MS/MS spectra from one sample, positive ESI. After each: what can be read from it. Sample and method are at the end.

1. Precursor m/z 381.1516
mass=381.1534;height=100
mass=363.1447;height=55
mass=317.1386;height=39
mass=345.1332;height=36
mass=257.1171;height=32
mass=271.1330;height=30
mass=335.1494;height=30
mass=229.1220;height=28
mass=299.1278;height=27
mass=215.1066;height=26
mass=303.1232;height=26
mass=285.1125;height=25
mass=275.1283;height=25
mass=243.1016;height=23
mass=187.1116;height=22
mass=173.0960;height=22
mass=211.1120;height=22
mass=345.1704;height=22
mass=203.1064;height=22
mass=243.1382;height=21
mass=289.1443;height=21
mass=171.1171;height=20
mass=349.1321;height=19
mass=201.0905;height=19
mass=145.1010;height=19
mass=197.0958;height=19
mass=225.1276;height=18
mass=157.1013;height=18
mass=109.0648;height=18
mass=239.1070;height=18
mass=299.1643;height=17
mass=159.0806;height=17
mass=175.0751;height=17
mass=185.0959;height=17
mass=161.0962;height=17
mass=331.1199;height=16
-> Ion C19H25O8+, likely [M+H]+ of C19H24O8; structure open. It comes off at 3.7 min.
Peaks: m/z 381.1534 C19H25O8+ (precursor); m/z 363.1447 C19H23O7+ loss of H2O; m/z 345.1332 C19H21O6+ loss of 2 H2O; m/z 335.1494 C18H23O6+ loss of CH2O2; m/z 317.1386 C18H21O5+ loss of CH2O2 + H2O; m/z 303.1232 C17H19O5+ loss of C2H6O3; m/z 299.1278 C18H19O4+ loss of CH6O4; m/z 289.1443 C17H21O4+ loss of C2H4O4; m/z 285.1125 C17H17O4+ loss of C2H8O4; m/z 275.1283 C16H19O4+; m/z 271.1330 C17H19O3+; m/z 257.1171 C16H17O3+; m/z 243.1382 C16H19O2+; m/z 243.1016 C15H15O3+; m/z 239.1070 C16H15O2+; m/z 229.1220 C15H17O2+; m/z 225.1276 C16H17O+; m/z 215.1066 C14H15O2+; m/z 211.1120 C15H15O+; m/z 203.1064 C13H15O2+; m/z 201.0905 C13H13O2+; m/z 197.0958 C14H13O+; m/z 187.1116 C13H15O+; m/z 185.0959 C13H13O+; m/z 175.0751 C11H11O2+; m/z 173.0960 C12H13O+; m/z 171.1171 C13H15+; m/z 161.0962 C11H13O+; m/z 159.0806 C11H11O+; m/z 157.1013 C12H13+; m/z 145.1010 C11H13+; m/z 109.0648 C7H9O+

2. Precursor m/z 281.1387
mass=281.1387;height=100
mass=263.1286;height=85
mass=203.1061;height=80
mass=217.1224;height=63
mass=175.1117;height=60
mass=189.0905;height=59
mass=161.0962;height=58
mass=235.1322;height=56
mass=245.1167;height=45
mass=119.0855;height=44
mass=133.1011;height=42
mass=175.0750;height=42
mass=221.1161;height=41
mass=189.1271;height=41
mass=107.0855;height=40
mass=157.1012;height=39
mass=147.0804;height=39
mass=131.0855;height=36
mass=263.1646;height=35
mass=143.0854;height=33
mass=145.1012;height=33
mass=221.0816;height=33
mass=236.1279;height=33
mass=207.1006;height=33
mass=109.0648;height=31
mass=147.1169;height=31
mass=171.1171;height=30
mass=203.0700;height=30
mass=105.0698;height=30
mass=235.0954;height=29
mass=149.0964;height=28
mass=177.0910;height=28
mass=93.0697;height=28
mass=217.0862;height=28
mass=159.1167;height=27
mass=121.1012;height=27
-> The ion is C15H21O5+. It comes off at 3.8 min.
Peaks: m/z 281.1387 C15H21O5+ (precursor); m/z 263.1286 C15H19O4+ loss of H2O; m/z 245.1167 C15H17O3+ loss of 2 H2O; m/z 235.1322 C14H19O3+ loss of CH2O2; m/z 235.0954 C13H15O4+ loss of C2H6O; m/z 221.1161 C13H17O3+ loss of C2H4O2; m/z 221.0816 C12H13O4+ loss of C3H8O; m/z 217.1224 C14H17O2+ loss of CH2O2 + H2O; m/z 217.0862 C13H13O3+ loss of C2H8O2; m/z 207.1006 C12H15O3+ loss of C3H6O2; m/z 203.1061 C13H15O2+ loss of C2H6O3; m/z 203.0700 C12H11O3+ loss of C3H10O2; m/z 189.1271 C13H17O+ loss of C2H4O4; m/z 189.0905 C12H13O2+ loss of C3H8O3; m/z 177.0910 C11H13O2+; m/z 175.1117 C12H15O+; m/z 175.0750 C11H11O2+; m/z 171.1171 C13H15+; m/z 161.0962 C11H13O+; m/z 159.1167 C12H15+; m/z 157.1012 C12H13+; m/z 149.0964 C10H13O+; m/z 147.1169 C11H15+; m/z 147.0804 C10H11O+; m/z 145.1012 C11H13+; m/z 143.0854 C11H11+; m/z 133.1011 C10H13+; m/z 131.0855 C10H11+; m/z 121.1012 C9H13+; m/z 119.0855 C9H11+; m/z 109.0648 C7H9O+; m/z 107.0855 C8H11+; m/z 105.0698 C8H9+; m/z 93.0697 C7H9+

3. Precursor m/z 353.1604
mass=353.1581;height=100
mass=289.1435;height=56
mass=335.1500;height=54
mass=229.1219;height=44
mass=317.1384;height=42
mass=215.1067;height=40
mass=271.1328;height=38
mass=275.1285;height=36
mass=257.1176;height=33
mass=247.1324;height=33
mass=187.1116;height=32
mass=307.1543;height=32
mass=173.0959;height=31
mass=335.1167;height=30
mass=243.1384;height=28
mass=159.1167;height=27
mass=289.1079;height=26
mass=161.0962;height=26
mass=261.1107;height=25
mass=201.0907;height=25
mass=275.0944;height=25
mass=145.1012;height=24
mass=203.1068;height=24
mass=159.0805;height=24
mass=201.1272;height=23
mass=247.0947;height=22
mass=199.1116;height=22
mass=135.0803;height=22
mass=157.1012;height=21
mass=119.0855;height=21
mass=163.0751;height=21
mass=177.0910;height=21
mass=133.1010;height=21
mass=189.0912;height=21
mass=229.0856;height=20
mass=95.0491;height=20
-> Ion C18H25O7+, likely [M+H]+ of C18H24O7; structure open. It comes off at 3.8 min.
Peaks: m/z 353.1581 C18H25O7+ (precursor); m/z 335.1500 C18H23O6+ loss of H2O; m/z 317.1384 C18H21O5+ loss of 2 H2O; m/z 307.1543 C17H23O5+ loss of CH2O2; m/z 289.1435 C17H21O4+ loss of CH2O2 + H2O; m/z 289.1079 C16H17O5+ loss of C2H8O2; m/z 275.1285 C16H19O4+ loss of C2H6O3; m/z 271.1328 C17H19O3+ loss of CH6O4; m/z 257.1176 C16H17O3+ loss of C2H8O4; m/z 247.1324 C15H19O3+; m/z 243.1384 C16H19O2+; m/z 229.1219 C15H17O2+; m/z 215.1067 C14H15O2+; m/z 203.1068 C13H15O2+; m/z 201.1272 C14H17O+; m/z 201.0907 C13H13O2+; m/z 199.1116 C14H15O+; m/z 189.0912 C12H13O2+; m/z 187.1116 C13H15O+; m/z 177.0910 C11H13O2+; m/z 173.0959 C12H13O+; m/z 163.0751 C10H11O2+; m/z 161.0962 C11H13O+; m/z 159.1167 C12H15+; m/z 159.0805 C11H11O+; m/z 157.1012 C12H13+; m/z 145.1012 C11H13+; m/z 135.0803 C9H11O+; m/z 133.1010 C10H13+; m/z 119.0855 C9H11+; m/z 95.0491 C6H7O+

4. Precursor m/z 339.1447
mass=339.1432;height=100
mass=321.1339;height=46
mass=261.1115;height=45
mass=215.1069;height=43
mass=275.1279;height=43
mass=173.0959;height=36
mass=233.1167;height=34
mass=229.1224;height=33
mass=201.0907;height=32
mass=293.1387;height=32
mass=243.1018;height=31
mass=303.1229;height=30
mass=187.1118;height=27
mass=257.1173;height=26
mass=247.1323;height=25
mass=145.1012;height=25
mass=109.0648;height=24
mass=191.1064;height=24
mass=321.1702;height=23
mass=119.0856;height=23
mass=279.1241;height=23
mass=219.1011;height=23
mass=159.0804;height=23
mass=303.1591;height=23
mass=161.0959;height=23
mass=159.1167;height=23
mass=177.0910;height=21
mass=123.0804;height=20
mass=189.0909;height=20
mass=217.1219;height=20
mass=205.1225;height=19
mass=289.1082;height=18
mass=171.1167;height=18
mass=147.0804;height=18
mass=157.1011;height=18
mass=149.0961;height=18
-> Ion C17H23O7+, likely [M+H]+ of C17H22O7; structure open. It comes off at 3.8 min.
Peaks: m/z 339.1432 C17H23O7+ (precursor); m/z 321.1339 C17H21O6+ loss of H2O; m/z 303.1229 C17H19O5+ loss of 2 H2O; m/z 293.1387 C16H21O5+ loss of CH2O2; m/z 289.1082 C16H17O5+ loss of CH6O2; m/z 279.1241 C15H19O5+ loss of C2H4O2; m/z 275.1279 C16H19O4+ loss of CH2O2 + H2O; m/z 261.1115 C15H17O4+ loss of C2H6O3; m/z 257.1173 C16H17O3+ loss of CH6O4; m/z 247.1323 C15H19O3+ loss of C2H4O4; m/z 243.1018 C15H15O3+ loss of C2H8O4; m/z 233.1167 C14H17O3+; m/z 229.1224 C15H17O2+; m/z 219.1011 C13H15O3+; m/z 217.1219 C14H17O2+; m/z 215.1069 C14H15O2+; m/z 205.1225 C13H17O2+; m/z 201.0907 C13H13O2+; m/z 191.1064 C12H15O2+; m/z 189.0909 C12H13O2+; m/z 187.1118 C13H15O+; m/z 177.0910 C11H13O2+; m/z 173.0959 C12H13O+; m/z 171.1167 C13H15+; m/z 161.0959 C11H13O+; m/z 159.1167 C12H15+; m/z 159.0804 C11H11O+; m/z 157.1011 C12H13+; m/z 149.0961 C10H13O+; m/z 147.0804 C10H11O+; m/z 145.1012 C11H13+; m/z 123.0804 C8H11O+; m/z 119.0856 C9H11+; m/z 109.0648 C7H9O+

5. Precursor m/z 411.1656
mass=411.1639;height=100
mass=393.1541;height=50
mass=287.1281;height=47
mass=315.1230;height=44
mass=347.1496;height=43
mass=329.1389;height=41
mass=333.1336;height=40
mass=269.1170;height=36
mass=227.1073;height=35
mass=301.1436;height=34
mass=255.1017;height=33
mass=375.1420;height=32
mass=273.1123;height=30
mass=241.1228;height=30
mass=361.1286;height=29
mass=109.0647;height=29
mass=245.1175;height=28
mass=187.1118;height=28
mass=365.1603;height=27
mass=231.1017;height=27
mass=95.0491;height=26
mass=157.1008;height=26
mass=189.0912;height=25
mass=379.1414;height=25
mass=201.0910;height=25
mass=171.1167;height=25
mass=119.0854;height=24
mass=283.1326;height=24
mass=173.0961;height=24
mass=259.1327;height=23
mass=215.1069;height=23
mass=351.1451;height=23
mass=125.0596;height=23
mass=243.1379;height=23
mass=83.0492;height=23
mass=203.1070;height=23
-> Ion C20H27O9+, likely [M+H]+ of C20H26O9; structure open. It comes off at 3.8 min.
Peaks: m/z 411.1639 C20H27O9+ (precursor); m/z 393.1541 C20H25O8+ loss of H2O; m/z 375.1420 C20H23O7+ loss of 2 H2O; m/z 365.1603 C19H25O7+ loss of CH2O2; m/z 361.1286 C19H21O7+ loss of CH6O2; m/z 351.1451 C18H23O7+ loss of C2H4O2; m/z 347.1496 C19H23O6+ loss of CH2O2 + H2O; m/z 333.1336 C18H21O6+ loss of C2H6O3; m/z 329.1389 C19H21O5+ loss of CH6O4; m/z 315.1230 C18H19O5+ loss of C2H8O4; m/z 301.1436 C18H21O4+; m/z 287.1281 C17H19O4+; m/z 283.1326 C18H19O3+; m/z 273.1123 C16H17O4+; m/z 269.1170 C17H17O3+; m/z 259.1327 C16H19O3+; m/z 245.1175 C15H17O3+; m/z 243.1379 C16H19O2+; m/z 241.1228 C16H17O2+; m/z 231.1017 C14H15O3+; m/z 227.1073 C15H15O2+; m/z 215.1069 C14H15O2+; m/z 203.1070 C13H15O2+; m/z 201.0910 C13H13O2+; m/z 189.0912 C12H13O2+; m/z 187.1118 C13H15O+; m/z 173.0961 C12H13O+; m/z 171.1167 C13H15+; m/z 157.1008 C12H13+; m/z 125.0596 C7H9O2+; m/z 119.0854 C9H11+; m/z 109.0647 C7H9O+; m/z 95.0491 C6H7O+; m/z 83.0492 C5H7O+

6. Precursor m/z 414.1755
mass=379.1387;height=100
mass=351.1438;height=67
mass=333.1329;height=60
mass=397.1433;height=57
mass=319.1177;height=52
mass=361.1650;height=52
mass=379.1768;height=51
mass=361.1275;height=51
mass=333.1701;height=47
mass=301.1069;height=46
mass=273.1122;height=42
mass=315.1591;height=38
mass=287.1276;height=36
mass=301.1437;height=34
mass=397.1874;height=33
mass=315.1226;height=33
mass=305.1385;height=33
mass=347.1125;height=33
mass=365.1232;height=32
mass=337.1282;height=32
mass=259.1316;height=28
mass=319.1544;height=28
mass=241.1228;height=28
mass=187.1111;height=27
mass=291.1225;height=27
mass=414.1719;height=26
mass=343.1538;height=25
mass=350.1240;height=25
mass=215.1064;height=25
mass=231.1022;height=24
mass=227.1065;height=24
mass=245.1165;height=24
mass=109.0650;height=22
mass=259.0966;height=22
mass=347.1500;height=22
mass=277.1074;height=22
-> The ion is C19H28NO9+. It comes off at 3.8 min.
Peaks: m/z 414.1719 C19H28NO9+ (precursor); m/z 379.1387 C19H23O8+ loss of H2O + NH3; m/z 365.1232 C18H21O8+ loss of CH7NO; m/z 361.1275 C19H21O7+ loss of 2 H2O + NH3; m/z 351.1438 C18H23O7+ loss of CH5NO2; m/z 350.1240 C17H20NO7+ loss of C2H8O2; m/z 347.1125 C18H19O7+ loss of CH9NO2; m/z 337.1282 C17H21O7+ loss of C2H7NO2; m/z 333.1329 C18H21O6+ loss of CH7NO3; m/z 319.1544 C18H23O5+ loss of CH5NO4; m/z 319.1177 C17H19O6+ loss of C2H9NO3; m/z 315.1226 C18H19O5+ loss of CH9NO4; m/z 305.1385 C17H21O5+; m/z 301.1437 C18H21O4+; m/z 301.1069 C17H17O5+; m/z 291.1225 C16H19O5+; m/z 287.1276 C17H19O4+; m/z 277.1074 C15H17O5+; m/z 273.1122 C16H17O4+; m/z 259.1316 C16H19O3+; m/z 245.1165 C15H17O3+; m/z 241.1228 C16H17O2+; m/z 231.1022 C14H15O3+; m/z 227.1065 C15H15O2+; m/z 215.1064 C14H15O2+; m/z 187.1111 C13H15O+; m/z 109.0650 C7H9O+

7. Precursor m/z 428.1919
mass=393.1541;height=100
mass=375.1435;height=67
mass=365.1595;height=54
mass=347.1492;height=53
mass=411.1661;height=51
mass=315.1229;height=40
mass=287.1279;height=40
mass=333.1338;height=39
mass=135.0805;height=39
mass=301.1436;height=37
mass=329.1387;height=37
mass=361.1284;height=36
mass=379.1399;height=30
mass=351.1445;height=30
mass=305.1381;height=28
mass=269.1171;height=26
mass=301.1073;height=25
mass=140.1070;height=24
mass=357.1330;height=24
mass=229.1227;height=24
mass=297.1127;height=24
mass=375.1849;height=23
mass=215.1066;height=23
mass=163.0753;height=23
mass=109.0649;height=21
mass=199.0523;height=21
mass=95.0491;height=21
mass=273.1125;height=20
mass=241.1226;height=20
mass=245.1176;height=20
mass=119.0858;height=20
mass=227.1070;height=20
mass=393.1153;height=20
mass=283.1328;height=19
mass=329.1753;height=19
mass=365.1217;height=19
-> The ion is C20H30NO9+. It comes off at 3.8 min.
Peaks: m/z 411.1661 C20H27O9+ loss of NH3; m/z 393.1541 C20H25O8+ loss of H2O + NH3; m/z 379.1399 C19H23O8+ loss of CH7NO; m/z 375.1435 C20H23O7+ loss of 2 H2O + NH3; m/z 365.1595 C19H25O7+ loss of CH5NO2; m/z 365.1217 C18H21O8+ loss of C2H9NO; m/z 361.1284 C19H21O7+ loss of CH9NO2; m/z 357.1330 C20H21O6+ loss of H9NO3; m/z 351.1445 C18H23O7+ loss of C2H7NO2; m/z 347.1492 C19H23O6+ loss of CH7NO3; m/z 333.1338 C18H21O6+ loss of C2H9NO3; m/z 329.1387 C19H21O5+ loss of CH9NO4; m/z 315.1229 C18H19O5+; m/z 305.1381 C17H21O5+; m/z 301.1436 C18H21O4+; m/z 301.1073 C17H17O5+; m/z 297.1127 C18H17O4+; m/z 287.1279 C17H19O4+; m/z 283.1328 C18H19O3+; m/z 269.1171 C17H17O3+; m/z 245.1176 C15H17O3+; m/z 229.1227 C15H17O2+; m/z 227.1070 C15H15O2+; m/z 215.1066 C14H15O2+; m/z 163.0753 C10H11O2+; m/z 135.0805 C9H11O+; m/z 119.0858 C9H11+; m/z 109.0649 C7H9O+; m/z 95.0491 C6H7O+

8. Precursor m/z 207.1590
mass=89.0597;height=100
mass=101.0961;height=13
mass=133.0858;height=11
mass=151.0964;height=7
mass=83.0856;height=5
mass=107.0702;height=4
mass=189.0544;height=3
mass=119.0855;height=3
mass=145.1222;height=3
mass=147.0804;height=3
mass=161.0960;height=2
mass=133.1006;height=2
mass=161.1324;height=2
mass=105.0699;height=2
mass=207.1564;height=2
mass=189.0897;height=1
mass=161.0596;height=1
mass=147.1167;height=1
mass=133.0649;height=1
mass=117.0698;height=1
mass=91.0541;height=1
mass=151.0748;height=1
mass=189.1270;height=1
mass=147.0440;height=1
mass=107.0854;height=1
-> C10H22O4, seen as [M+H]+; assigned to Triethylene glycol monobutyl ether, CCCCOCCOCCOCCO. Class: Organooxygen compounds. It comes off at 3.8 min.
Possible structures for C10H22O4 [M+H]+ (probability): Triethylene glycol monobutyl ether, CCCCOCCOCCOCCO, p=0.97; not listed, p=0.03
Peaks: m/z 151.0964 C6H15O4+ (*OCCOCCOCCO); m/z 133.0858 C6H13O3+ (*CCOCCOCCO); m/z 101.0961 C6H13O+ (*CCOCCCC); m/z 89.0597 C4H9O2+ (*CCOCCO); m/z 83.0856 C6H11+

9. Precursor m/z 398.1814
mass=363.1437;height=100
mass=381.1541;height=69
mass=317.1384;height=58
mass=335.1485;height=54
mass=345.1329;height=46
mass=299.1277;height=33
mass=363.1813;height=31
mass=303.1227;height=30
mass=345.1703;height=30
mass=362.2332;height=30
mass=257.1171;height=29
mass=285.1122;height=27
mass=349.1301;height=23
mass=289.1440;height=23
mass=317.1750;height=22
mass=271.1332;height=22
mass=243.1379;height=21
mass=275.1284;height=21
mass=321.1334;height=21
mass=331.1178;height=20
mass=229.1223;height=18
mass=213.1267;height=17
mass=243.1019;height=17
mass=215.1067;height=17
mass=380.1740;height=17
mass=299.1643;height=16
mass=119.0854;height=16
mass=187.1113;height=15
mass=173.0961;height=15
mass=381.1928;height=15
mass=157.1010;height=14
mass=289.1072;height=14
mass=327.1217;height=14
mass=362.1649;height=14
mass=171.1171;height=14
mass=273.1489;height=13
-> Ion C19H28NO8+, likely [M+NH4]+ of C19H24O8; structure open. It comes off at 3.8 min.
Peaks: m/z 381.1541 C19H25O8+ loss of NH3; m/z 363.1437 C19H23O7+ loss of H2O + NH3; m/z 345.1329 C19H21O6+ loss of 2 H2O + NH3; m/z 335.1485 C18H23O6+ loss of CH5NO2; m/z 331.1178 C18H19O6+ loss of CH9NO2; m/z 327.1217 C19H19O5+ loss of H9NO3; m/z 321.1334 C17H21O6+ loss of C2H7NO2; m/z 317.1384 C18H21O5+ loss of CH7NO3; m/z 303.1227 C17H19O5+ loss of C2H9NO3; m/z 299.1277 C18H19O4+ loss of CH9NO4; m/z 289.1440 C17H21O4+; m/z 289.1072 C16H17O5+; m/z 285.1122 C17H17O4+; m/z 275.1284 C16H19O4+; m/z 273.1489 C17H21O3+; m/z 271.1332 C17H19O3+; m/z 257.1171 C16H17O3+; m/z 243.1379 C16H19O2+; m/z 229.1223 C15H17O2+; m/z 215.1067 C14H15O2+; m/z 213.1267 C15H17O+; m/z 187.1113 C13H15O+; m/z 173.0961 C12H13O+; m/z 171.1171 C13H15+; m/z 157.1010 C12H13+; m/z 119.0854 C9H11+

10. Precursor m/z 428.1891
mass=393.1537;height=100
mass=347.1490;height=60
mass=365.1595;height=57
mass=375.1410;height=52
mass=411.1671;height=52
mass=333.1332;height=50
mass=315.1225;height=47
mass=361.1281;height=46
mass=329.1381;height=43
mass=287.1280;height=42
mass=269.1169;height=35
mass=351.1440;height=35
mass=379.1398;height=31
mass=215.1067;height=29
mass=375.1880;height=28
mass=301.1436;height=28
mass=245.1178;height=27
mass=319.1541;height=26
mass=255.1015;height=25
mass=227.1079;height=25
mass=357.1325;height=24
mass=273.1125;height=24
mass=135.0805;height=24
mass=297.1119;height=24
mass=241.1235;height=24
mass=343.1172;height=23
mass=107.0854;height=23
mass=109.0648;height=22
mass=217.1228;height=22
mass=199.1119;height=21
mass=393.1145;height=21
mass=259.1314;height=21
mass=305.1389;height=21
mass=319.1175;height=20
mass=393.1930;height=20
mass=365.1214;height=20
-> The ion is C20H30NO9+. It comes off at 3.8 min.
Peaks: m/z 393.1537 C20H25O8+ loss of H2O + NH3; m/z 379.1398 C19H23O8+ loss of CH7NO; m/z 375.1880 C17H29NO8+•; m/z 365.1595 C19H25O7+ loss of CH5NO2; m/z 365.1214 C18H21O8+ loss of C2H9NO; m/z 361.1281 C19H21O7+ loss of CH9NO2; m/z 357.1325 C20H21O6+ loss of H9NO3; m/z 351.1440 C18H23O7+ loss of C2H7NO2; m/z 347.1490 C19H23O6+ loss of CH7NO3; m/z 343.1172 C19H19O6+ loss of CH11NO3; m/z 333.1332 C18H21O6+ loss of C2H9NO3; m/z 329.1381 C19H21O5+ loss of CH9NO4; m/z 319.1541 C18H23O5+; m/z 319.1175 C17H19O6+; m/z 315.1225 C18H19O5+; m/z 305.1389 C17H21O5+; m/z 301.1436 C18H21O4+; m/z 297.1119 C18H17O4+; m/z 287.1280 C17H19O4+; m/z 269.1169 C17H17O3+; m/z 245.1178 C15H17O3+; m/z 217.1228 C14H17O2+; m/z 215.1067 C14H15O2+; m/z 199.1119 C14H15O+; m/z 135.0805 C9H11O+; m/z 109.0648 C7H9O+; m/z 107.0854 C8H11+

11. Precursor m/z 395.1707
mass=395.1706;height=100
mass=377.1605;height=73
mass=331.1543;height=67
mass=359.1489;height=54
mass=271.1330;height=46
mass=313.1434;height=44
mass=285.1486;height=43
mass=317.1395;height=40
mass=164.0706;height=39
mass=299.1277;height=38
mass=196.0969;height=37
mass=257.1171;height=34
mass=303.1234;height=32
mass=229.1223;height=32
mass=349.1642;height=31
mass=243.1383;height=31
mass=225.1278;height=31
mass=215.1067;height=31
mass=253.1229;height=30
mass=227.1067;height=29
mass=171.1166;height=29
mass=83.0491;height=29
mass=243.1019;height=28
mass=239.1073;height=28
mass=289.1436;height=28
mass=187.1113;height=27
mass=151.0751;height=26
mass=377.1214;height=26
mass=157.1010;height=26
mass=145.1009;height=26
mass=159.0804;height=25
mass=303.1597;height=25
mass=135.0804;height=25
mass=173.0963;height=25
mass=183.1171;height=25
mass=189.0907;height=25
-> Ion C20H27O8+, likely [M+H]+ of C20H26O8; structure open. It comes off at 3.9 min.
Peaks: m/z 395.1706 C20H27O8+ (precursor); m/z 377.1605 C20H25O7+ loss of H2O; m/z 359.1489 C20H23O6+ loss of 2 H2O; m/z 349.1642 C19H25O6+ loss of CH2O2; m/z 331.1543 C19H23O5+ loss of CH2O2 + H2O; m/z 317.1395 C18H21O5+ loss of C2H6O3; m/z 313.1434 C19H21O4+ loss of CH6O4; m/z 303.1597 C18H23O4+ loss of C2H4O4; m/z 303.1234 C17H19O5+ loss of C3H8O3; m/z 299.1277 C18H19O4+ loss of C2H8O4; m/z 289.1436 C17H21O4+; m/z 285.1486 C18H21O3+; m/z 271.1330 C17H19O3+; m/z 257.1171 C16H17O3+; m/z 253.1229 C17H17O2+; m/z 243.1383 C16H19O2+; m/z 243.1019 C15H15O3+; m/z 229.1223 C15H17O2+; m/z 227.1067 C15H15O2+; m/z 225.1278 C16H17O+; m/z 215.1067 C14H15O2+; m/z 189.0907 C12H13O2+; m/z 187.1113 C13H15O+; m/z 183.1171 C14H15+; m/z 173.0963 C12H13O+; m/z 171.1166 C13H15+; m/z 159.0804 C11H11O+; m/z 157.1010 C12H13+; m/z 151.0751 C9H11O2+; m/z 145.1009 C11H13+; m/z 135.0804 C9H11O+; m/z 83.0491 C5H7O+

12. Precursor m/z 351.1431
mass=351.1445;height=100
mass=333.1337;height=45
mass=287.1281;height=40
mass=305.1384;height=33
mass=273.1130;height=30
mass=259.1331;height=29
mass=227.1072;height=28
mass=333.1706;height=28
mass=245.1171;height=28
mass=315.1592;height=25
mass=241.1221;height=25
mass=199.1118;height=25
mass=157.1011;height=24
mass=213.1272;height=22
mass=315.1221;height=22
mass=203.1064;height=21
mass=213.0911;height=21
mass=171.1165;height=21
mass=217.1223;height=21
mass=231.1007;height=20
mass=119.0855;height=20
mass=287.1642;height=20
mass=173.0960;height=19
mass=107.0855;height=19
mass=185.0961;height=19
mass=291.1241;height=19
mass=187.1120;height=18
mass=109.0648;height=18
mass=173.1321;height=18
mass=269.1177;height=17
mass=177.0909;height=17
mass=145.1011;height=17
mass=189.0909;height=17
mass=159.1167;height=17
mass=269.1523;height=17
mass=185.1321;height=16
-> The ion is C18H23O7+. It comes off at 3.9 min.
Peaks: m/z 351.1445 C18H23O7+ (precursor); m/z 333.1337 C18H21O6+ loss of H2O; m/z 315.1221 C18H19O5+ loss of 2 H2O; m/z 305.1384 C17H21O5+ loss of CH2O2; m/z 291.1241 C16H19O5+ loss of C2H4O2; m/z 287.1281 C17H19O4+ loss of CH2O2 + H2O; m/z 273.1130 C16H17O4+ loss of C2H6O3; m/z 269.1177 C17H17O3+ loss of CH6O4; m/z 259.1331 C16H19O3+ loss of C2H4O4; m/z 245.1171 C15H17O3+; m/z 241.1221 C16H17O2+; m/z 231.1007 C14H15O3+; m/z 227.1072 C15H15O2+; m/z 217.1223 C14H17O2+; m/z 213.1272 C15H17O+; m/z 213.0911 C14H13O2+; m/z 203.1064 C13H15O2+; m/z 199.1118 C14H15O+; m/z 189.0909 C12H13O2+; m/z 187.1120 C13H15O+; m/z 185.1321 C14H17+; m/z 185.0961 C13H13O+; m/z 177.0909 C11H13O2+; m/z 173.1321 C13H17+; m/z 173.0960 C12H13O+; m/z 171.1165 C13H15+; m/z 159.1167 C12H15+; m/z 157.1011 C12H13+; m/z 145.1011 C11H13+; m/z 119.0855 C9H11+; m/z 109.0648 C7H9O+; m/z 107.0855 C8H11+

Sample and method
Source given for the study: environmental samples
Mass spectrometer: Q Exactive
Preparation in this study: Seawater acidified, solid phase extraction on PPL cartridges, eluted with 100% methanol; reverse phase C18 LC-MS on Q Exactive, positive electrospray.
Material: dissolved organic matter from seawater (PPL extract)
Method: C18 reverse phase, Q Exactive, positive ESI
Extract: solid phase extraction (PPL), methanol
Data set: Lab ETNP 2017 and 2018
